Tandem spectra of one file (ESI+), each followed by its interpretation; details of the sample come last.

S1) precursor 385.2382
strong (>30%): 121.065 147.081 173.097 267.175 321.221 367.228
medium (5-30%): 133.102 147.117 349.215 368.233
Composition C24H33O4+; not identified further. Class: Steroids and steroid derivatives. Confidence 1.00. RT 4.5 min.
Fragment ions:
121.065: C8H9O+
133.102: C10H13+
147.081: C10H11O+
147.117: C11H15+
173.097: C12H13O+
267.175: C19H23O+
321.221: C23H29O+
349.215: C24H29O2+
367.228: C24H31O3+

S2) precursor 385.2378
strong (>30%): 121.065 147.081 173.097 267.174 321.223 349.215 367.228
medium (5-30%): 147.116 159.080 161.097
Composition C24H33O4+; not identified further. Class: Steroids and steroid derivatives. Confidence 1.00. RT 4.5 min.
Fragment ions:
121.065: C8H9O+
147.081: C10H11O+
159.080: C11H11O+
161.097: C11H13O+
173.097: C12H13O+
267.174: C19H23O+
321.223: C23H29O+
367.228: C24H31O3+

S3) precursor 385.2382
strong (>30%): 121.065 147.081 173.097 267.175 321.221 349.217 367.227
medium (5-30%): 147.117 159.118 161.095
Composition C24H33O4+; not identified further. Confidence 1.00. RT 4.5 min.
Fragment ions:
121.065: C8H9O+
147.081: C10H11O+
147.117: C11H15+
159.118: C12H15+
173.097: C12H13O+
267.175: C19H23O+
321.221: C23H29O+
349.217: C24H29O2+
367.227: C24H31O3+

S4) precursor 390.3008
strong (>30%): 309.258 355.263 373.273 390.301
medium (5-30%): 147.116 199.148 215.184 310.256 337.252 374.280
Composition C24H40NO3+; not identified further. Confidence 0.99. RT 4.6 min.
Fragment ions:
147.116: C11H15+
309.258: C23H33+
337.252: C24H33O+
355.263: C24H35O2+
373.273: C24H37O3+
390.301: C24H40NO3+ (precursor)

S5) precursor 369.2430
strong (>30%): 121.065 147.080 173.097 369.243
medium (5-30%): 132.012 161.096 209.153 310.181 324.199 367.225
Composition C24H33O3+; not identified further. Confidence 1.00. RT 4.7 min.
Fragment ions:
121.065: C8H9O+
147.080: C10H11O+
161.096: C11H13O+
173.097: C12H13O+
369.243: C24H33O3+ (precursor)

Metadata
Sample origin: Homo sapiens
Acquired on: maXis impact HD
Study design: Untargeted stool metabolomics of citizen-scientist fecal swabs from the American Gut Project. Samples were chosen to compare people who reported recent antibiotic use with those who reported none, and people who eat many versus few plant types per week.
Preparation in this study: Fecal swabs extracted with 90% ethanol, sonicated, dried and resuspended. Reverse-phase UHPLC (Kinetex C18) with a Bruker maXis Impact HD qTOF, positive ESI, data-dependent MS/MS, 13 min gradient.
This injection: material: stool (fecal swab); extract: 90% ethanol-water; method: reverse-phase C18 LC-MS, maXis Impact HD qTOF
Project: American Gut Phase 1 - Metabolomics
